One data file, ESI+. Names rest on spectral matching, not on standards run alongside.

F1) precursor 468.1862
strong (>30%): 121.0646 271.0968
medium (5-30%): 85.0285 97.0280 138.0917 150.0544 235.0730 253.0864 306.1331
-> Tentative composition C22H30NO10+. Eluted at 1.1 min.
Fragment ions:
85.0285: C4H5O2+
97.0280: C5H5O2+
121.0646: C8H9O+
150.0544: C8H8NO2+
253.0864: C16H13O3+
271.0968: C16H15O4+
306.1331: C16H20NO5+

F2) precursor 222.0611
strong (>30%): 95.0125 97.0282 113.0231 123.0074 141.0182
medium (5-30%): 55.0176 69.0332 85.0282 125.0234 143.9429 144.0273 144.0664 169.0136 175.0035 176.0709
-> C7H12NO7+; most likely C7H8O7 as [M+NH4]+. No structure assigned. Eluted at 1.0 min.
Fragment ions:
55.0176: C3H3O+
69.0332: C4H5O+
85.0282: C4H5O2+
95.0125: C5H3O2+
97.0282: C5H5O2+
113.0231: C5H5O3+
125.0234: C6H5O3+ (CH7NO4 lost)
141.0182: C6H5O4+ (CH7NO3 lost)
169.0136: C7H5O5+ (2 H2O + NH3 lost)

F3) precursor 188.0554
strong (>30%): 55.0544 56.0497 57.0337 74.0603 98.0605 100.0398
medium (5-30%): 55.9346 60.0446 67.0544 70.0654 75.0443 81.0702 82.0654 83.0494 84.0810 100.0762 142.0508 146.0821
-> Composition C7H10NO5+; not identified further. Eluted at 1.0 min.
Fragment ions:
55.0544: C4H7+
56.0497: C3H6N+
57.0337: C3H5O+
60.0446: C2H6NO+
67.0544: C5H7+
70.0654: C4H8N+
74.0603: C3H8NO+
75.0443: C3H7O2+
81.0702: C6H9+
82.0654: C5H8N+
83.0494: C5H7O+
98.0605: C5H8NO+ (C2H2O4 lost)
100.0398: C4H6NO2+ (C3H4O3 lost)
100.0762: C5H10NO+ (C2O4 lost)
Possible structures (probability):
0.13 CC(O)C(NC(=O)CC(=O)O)C(=O)O as [M+H-H2O]+ (in silico)
0.03 Macpca, O=C(O)CC(=O)NC1(C(=O)O)CC1 as [M+H]+
0.84 not listed

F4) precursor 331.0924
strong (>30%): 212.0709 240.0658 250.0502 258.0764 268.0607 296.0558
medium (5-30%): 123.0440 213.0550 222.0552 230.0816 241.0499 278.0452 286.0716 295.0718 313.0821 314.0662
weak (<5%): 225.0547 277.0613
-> C16H15N2O6+; most likely C16H14N2O6 as [M+H]+. No structure assigned. Eluted at 1.1 min.
Fragment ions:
123.0440: C7H7O2+
212.0709: C13H10NO2+
213.0550: C13H9O3+
222.0552: C14H8NO2+
230.0816: C13H12NO3+
240.0658: C14H10NO3+ (C2H5NO3 lost)
241.0499: C14H9O4+ (C2H6N2O2 lost)
250.0502: C15H8NO3+ (CH7NO3 lost)
258.0764: C14H12NO4+ (C2H3NO2 lost)
268.0607: C15H10NO4+ (CH5NO2 lost)
286.0716: C15H12NO5+ (CH3NO lost)
295.0718: C16H11N2O4+ (2 H2O lost)
296.0558: C16H10NO5+ (H2O + NH3 lost)
313.0821: C16H13N2O5+ (H2O lost)
314.0662: C16H12NO6+ (NH3 lost)

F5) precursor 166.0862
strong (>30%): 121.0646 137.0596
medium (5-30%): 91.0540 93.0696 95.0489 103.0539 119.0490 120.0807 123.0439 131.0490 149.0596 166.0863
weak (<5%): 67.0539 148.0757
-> Composition C9H12NO2+; not identified further. Likely class: Tetrahydroisoquinolines. Eluted at 0.9 min.
Fragment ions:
91.0540: C7H7+ (C2H5NO2 lost)
93.0696: C7H9+ (C2H3NO2 lost)
95.0489: C6H7O+ (C3H5NO lost)
103.0539: C8H7+ (CH5NO2 lost)
119.0490: C8H7O+ (CH5NO lost)
120.0807: C8H10N+ (CH2O2 lost)
121.0646: C8H9O+ (CH3NO lost)
123.0439: C7H7O2+ (C2H5N lost)
131.0490: C9H7O+ (H2O + NH3 lost)
137.0596: C8H9O2+ (CH3N lost)
149.0596: C9H9O2+ (NH3 lost)
166.0863: C9H12NO2+ (precursor)

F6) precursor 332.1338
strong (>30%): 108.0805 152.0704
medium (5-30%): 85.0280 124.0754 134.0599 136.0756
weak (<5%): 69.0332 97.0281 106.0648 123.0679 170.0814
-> Composition C14H22NO8+; not identified further. Likely class: Pyridines and derivatives. Eluted at 1.0 min.
Fragment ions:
85.0280: C4H5O2+
108.0805: C7H10N+
124.0754: C7H10NO+
134.0599: C8H8NO+
136.0756: C8H10NO+
152.0704: C8H10NO2+

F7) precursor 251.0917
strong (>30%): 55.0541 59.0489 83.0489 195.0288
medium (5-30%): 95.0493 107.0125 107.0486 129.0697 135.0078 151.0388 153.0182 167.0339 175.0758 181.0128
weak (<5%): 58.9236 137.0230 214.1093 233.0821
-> C13H15O5+; most likely C13H14O5 as [M+H]+. No structure assigned. Eluted at 1.1 min.
Fragment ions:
55.0541: C4H7+
59.0489: C3H7O+
83.0489: C5H7O+
95.0493: C6H7O+
107.0486: C7H7O+
129.0697: C10H9+
137.0230: C7H5O3+
151.0388: C8H7O3+
153.0182: C7H5O4+ (C6H10O lost)
167.0339: C8H7O4+ (C5H8O lost)
175.0758: C11H11O2+ (C2H4O3 lost)
181.0128: C8H5O5+ (C5H10 lost)
195.0288: C9H7O5+ (C4H8 lost)
Possible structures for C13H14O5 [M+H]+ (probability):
0.17 Cyclolanceaefolic acid methyl ester, COC(=O)c1cc(O)c2c(c1)C(=O)CC(C)(C)O2
0.09 lanceaefolic acid methyl ester, COC(=O)c1cc(O)c(O)c(C(=O)C=C(C)C)c1
0.08 COC(=O)c1cc(O)cc2c1C(=O)CC(C)(C)O2
0.66 not listed

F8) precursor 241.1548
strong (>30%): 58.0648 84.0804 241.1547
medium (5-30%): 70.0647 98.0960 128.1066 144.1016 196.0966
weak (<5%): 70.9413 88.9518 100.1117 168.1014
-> Composition C12H21N2O3+; not identified further. Likely class: Carboxylic acids and derivatives. Eluted at 1.0 min.
Fragment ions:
58.0648: C3H8N+
70.0647: C4H8N+
84.0804: C5H10N+
98.0960: C6H12N+
128.1066: C7H14NO+
144.1016: C7H14NO2+ (C5H7NO lost)
196.0966: C10H14NO3+ (C2H7N lost)
241.1547: C12H21N2O3+ (precursor)
Possible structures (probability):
0.30 N,N-dimethyl-prolyl-proline, C[N+]1(C)CCCC1C(=O)N1CCCC1C(=O)O as [M]+
0.03 CN(C)CCC=CC(=O)N1CCCC1C(=O)O as [M+H]+ (in silico)
0.67 not listed

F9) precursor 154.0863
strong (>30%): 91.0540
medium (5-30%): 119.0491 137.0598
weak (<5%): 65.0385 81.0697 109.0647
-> [M+H]+ of Dopamine (C8H11NO2); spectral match. NCCc1ccc(O)c(O)c1. (Phenols). Eluted at 1.0 min.
Fragment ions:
65.0385: C5H5+ (C3H7NO2 lost)
81.0697: C6H9+ (C2H3NO2 lost)
91.0540: C7H7+ benzyl/tropylium
109.0647: C7H9O+ (CH3NO lost)
119.0491: C8H7O+ (H2O + NH3 lost)
137.0598: C8H9O2+ (NH3 lost)

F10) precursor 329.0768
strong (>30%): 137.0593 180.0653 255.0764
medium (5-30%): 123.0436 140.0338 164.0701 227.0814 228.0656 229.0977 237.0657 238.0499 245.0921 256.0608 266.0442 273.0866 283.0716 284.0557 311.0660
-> C16H13N2O6+; most likely C16H12N2O6 as [M+H]+. No structure assigned. Eluted at 1.1 min.
Fragment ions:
123.0436: C7H7O2+
137.0593: C8H9O2+
140.0338: C6H6NO3+
227.0814: C13H11N2O2+
228.0656: C13H10NO3+
229.0977: C13H13N2O2+ (C3O4 lost)
237.0657: C14H9N2O2+ (C2H4O4 lost)
238.0499: C14H8NO3+ (C2H5NO3 lost)
245.0921: C13H13N2O3+ (C3O3 lost)
255.0764: C14H11N2O3+ (C2H2O3 lost)
256.0608: C14H10NO4+ (C2H3NO2 lost)
266.0442: C15H8NO4+ (CH5NO2 lost)
273.0866: C14H13N2O4+ (C2O2 lost)
283.0716: C15H11N2O4+ (CH2O2 lost)
284.0557: C15H10NO5+ (CH3NO lost)
311.0660: C16H11N2O5+ (H2O lost)

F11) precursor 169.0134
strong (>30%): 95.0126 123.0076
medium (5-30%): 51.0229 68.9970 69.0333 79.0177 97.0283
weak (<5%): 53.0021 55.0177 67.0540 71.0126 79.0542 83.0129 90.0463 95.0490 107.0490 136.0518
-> Composition C7H5O5+; not identified further. Eluted at 1.0 min.
Fragment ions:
51.0229: C4H3+
55.0177: C3H3O+
68.9970: C3HO2+
69.0333: C4H5O+ (C3O4 lost)
79.0177: C5H3O+ (C2H2O4 lost)
95.0126: C5H3O2+ (C2H2O3 lost)
97.0283: C5H5O2+ (C2O3 lost)

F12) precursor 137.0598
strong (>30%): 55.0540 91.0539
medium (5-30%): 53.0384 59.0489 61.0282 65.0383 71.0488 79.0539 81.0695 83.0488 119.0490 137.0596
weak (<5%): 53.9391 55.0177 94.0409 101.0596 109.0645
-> Composition C8H9O2+; not identified further. Possibly formed in the source. Possibly an in-source product of F9. Eluted at 0.9 min.
Fragment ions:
53.0384: C4H5+ (C4H4O2 lost)
55.0540: C4H7+ (C4H2O2 lost)
61.0282: C2H5O2+ (C6H4 lost)
65.0383: C5H5+ (C3H4O2 lost)
71.0488: C4H7O+ (C4H2O lost)
79.0539: C6H7+ (C2H2O2 lost)
81.0695: C6H9+ (C2O2 lost)
83.0488: C5H7O+ (C3H2O lost)
91.0539: C7H7+ (CH2O2 lost)
119.0490: C8H7O+ (H2O lost)
137.0596: C8H9O2+ (precursor)

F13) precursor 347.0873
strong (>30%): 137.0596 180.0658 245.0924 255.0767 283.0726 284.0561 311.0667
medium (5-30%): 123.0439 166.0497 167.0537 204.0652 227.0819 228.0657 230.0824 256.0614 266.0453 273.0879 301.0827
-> C16H15N2O7+; most likely C16H14N2O7 as [M+H]+. No structure assigned. Eluted at 1.1 min.
Fragment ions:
123.0439: C7H7O2+
137.0596: C8H9O2+
166.0497: C8H8NO3+
180.0658: C9H10NO3+
204.0652: C11H10NO3+
227.0819: C13H11N2O2+
228.0657: C13H10NO3+
245.0924: C13H13N2O3+
255.0767: C14H11N2O3+ (C2H4O4 lost)
266.0453: C15H8NO4+ (CH7NO3 lost)
311.0667: C16H11N2O5+ (2 H2O lost)

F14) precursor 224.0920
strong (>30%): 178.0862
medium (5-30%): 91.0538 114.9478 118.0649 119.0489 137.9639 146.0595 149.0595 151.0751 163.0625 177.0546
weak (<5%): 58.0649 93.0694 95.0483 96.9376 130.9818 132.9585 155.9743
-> C11H14NO4+; most likely C11H13NO4 as [M+H]+. No structure assigned. Likely class: Tetrahydroisoquinolines. Eluted at 1.1 min.
Fragment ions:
91.0538: C7H7+
93.0694: C7H9+
118.0649: C8H8N+
119.0489: C8H7O+
146.0595: C9H8NO+ (C2H6O3 lost)
149.0595: C9H9O2+ (C2H5NO2 lost)
151.0751: C9H11O2+ (C2H3NO2 lost)
163.0625: C9H9NO2+•
177.0546: C10H9O3+ (CH5NO lost)
178.0862: C10H12NO2+ (CH2O2 lost)
Possible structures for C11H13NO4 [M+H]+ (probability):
0.11 COc1cc2c(cc1O)C(C(=O)O)NCC2
0.10 CC1(C(=O)O)NCCc2cc(O)c(O)cc21
0.08 COc1cc2c(cc1O)CNC(C(=O)O)C2
0.04 COc1cc2c(cc1O)CCNC2C(=O)O (in silico)
0.67 not listed

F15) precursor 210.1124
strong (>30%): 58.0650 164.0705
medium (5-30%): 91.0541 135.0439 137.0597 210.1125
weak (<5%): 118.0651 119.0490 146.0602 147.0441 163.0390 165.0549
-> Composition C11H16NO3+; not identified further. Eluted at 0.9 min.
Fragment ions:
58.0650: C3H8N+
91.0541: C7H7+
119.0490: C8H7O+ (C3H9NO2 lost)
135.0439: C8H7O2+ (C3H9NO lost)
137.0597: C8H9O2+ (C3H7NO lost)
164.0705: C9H10NO2+ (C2H6O lost)
210.1125: C11H16NO3+ (precursor)

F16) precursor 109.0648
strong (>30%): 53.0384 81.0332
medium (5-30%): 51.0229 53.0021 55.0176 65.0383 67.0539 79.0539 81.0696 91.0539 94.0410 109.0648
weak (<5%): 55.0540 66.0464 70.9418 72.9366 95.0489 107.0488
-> C7H9O+; most likely C7H8O as [M+H]+. No structure assigned. Eluted at 1.0 min.
Fragment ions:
51.0229: C4H3+ (C3H6O lost)
53.0021: C3HO+ (C4H8 lost)
53.0384: C4H5+ (C3H4O lost)
55.0176: C3H3O+ (C4H6 lost)
65.0383: C5H5+ (C2H4O lost)
67.0539: C5H7+ (C2H2O lost)
79.0539: C6H7+ (CH2O lost)
81.0332: C5H5O+ (C2H4 lost)
81.0696: C6H9+ (CO lost)
91.0539: C7H7+ (H2O lost)
94.0410: C6H6O+•
95.0489: C6H7O+ (CH2 lost)
109.0648: C7H9O+ (precursor)

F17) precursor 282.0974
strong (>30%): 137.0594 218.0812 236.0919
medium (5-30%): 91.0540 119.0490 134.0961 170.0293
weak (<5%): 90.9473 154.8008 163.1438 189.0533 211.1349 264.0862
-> C13H16NO6+; most likely C13H15NO6 as [M+H]+. No structure assigned. Eluted at 1.0 min.
Fragment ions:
91.0540: C7H7+
119.0490: C8H7O+
134.0961: C9H12N+
137.0594: C8H9O2+
218.0812: C12H12NO3+ (CH2O2 + H2O lost)
236.0919: C12H14NO4+ (CH2O2 lost)
264.0862: C13H14NO5+ (H2O lost)
Possible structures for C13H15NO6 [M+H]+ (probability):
0.09 O=C(O)CCC(=NCCc1ccc(O)c(O)c1)C(=O)O (in silico)
0.08 O=C(O)C(Cc1ccc(O)c(O)c1)N1CC(O)CC1=O
0.04 O=C(CCC(=O)C(=O)O)NCCc1ccc(O)c(O)c1 (in silico)
0.03 C=CC1=C(C=CO)C(=O)N(C(CCC(=O)O)C(=O)O)C1
0.76 not listed

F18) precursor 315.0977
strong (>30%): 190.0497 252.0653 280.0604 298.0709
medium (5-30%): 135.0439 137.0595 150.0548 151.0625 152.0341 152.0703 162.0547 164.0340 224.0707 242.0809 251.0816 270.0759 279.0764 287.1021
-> C16H15N2O5+; most likely C16H14N2O5 as [M+H]+. No structure assigned. Eluted at 1.0 min.
Fragment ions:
135.0439: C8H7O2+
137.0595: C8H9O2+
150.0548: C8H8NO2+
152.0341: C7H6NO3+
152.0703: C8H10NO2+
162.0547: C9H8NO2+
164.0340: C8H6NO3+
190.0497: C10H8NO3+
224.0707: C14H10NO2+ (C2H5NO3 lost)
242.0809: C14H12NO3+ (C2H3NO2 lost)
251.0816: C15H11N2O2+ (CH2O2 + H2O lost)
252.0653: C15H10NO3+ (CH5NO2 lost)
270.0759: C15H12NO4+ (CH3NO lost)
279.0764: C16H11N2O3+ (2 H2O lost)
280.0604: C16H10NO4+ (H2O + NH3 lost)
287.1021: C15H15N2O4+ (CO lost)
298.0709: C16H12NO5+ (NH3 lost)
Possible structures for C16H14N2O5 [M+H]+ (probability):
0.12 Nc1cc(O)c(O)cc1-c1cocc1-c1cc(O)c(O)cc1N
0.88 not listed

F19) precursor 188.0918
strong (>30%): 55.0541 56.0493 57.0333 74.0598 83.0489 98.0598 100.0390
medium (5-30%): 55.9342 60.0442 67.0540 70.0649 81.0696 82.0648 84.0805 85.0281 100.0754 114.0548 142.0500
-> Composition C8H14NO4+; not identified further. Eluted at 1.0 min.
Fragment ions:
55.0541: C4H7+
56.0493: C3H6N+
57.0333: C3H5O+
60.0442: C2H6NO+
67.0540: C5H7+
70.0649: C4H8N+
74.0598: C3H8NO+
81.0696: C6H9+
82.0648: C5H8N+
83.0489: C5H7O+
84.0805: C5H10N+
85.0281: C4H5O2+
98.0598: C5H8NO+ (C3H6O3 lost)
100.0390: C4H6NO2+ (C4H8O2 lost)
100.0754: C5H10NO+ (C3H4O3 lost)
114.0548: C5H8NO2+ (C3H6O2 lost)
142.0500: C6H8NO3+ (C2H6O lost)

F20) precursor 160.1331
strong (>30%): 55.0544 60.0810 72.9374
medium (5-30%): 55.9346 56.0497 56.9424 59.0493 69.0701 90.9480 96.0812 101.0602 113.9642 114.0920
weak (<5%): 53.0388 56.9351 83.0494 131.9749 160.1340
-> Composition C8H18NO2+; not identified further. Eluted at 0.9 min.
Fragment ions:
55.0544: C4H7+
56.0497: C3H6N+
59.0493: C3H7O+
60.0810: C3H10N+
69.0701: C5H9+ (C3H9NO2 lost)
83.0494: C5H7O+ (C3H11NO lost)
96.0812: C6H10N+ (C2H8O2 lost)
101.0602: C5H9O2+ (C3H9N lost)
114.0920: C6H12NO+ (C2H6O lost)
160.1340: C8H18NO2+ (precursor)

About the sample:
Species: Piper
Mass spectrometer: Orbitrap ID-X
Preparation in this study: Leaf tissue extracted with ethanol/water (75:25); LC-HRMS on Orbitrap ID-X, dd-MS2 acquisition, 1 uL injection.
Material: leaf
Method: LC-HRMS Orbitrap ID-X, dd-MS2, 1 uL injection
Extract: ethanol/water 75:25
Title: Piper Plants LC-HRMS Screening
Tags: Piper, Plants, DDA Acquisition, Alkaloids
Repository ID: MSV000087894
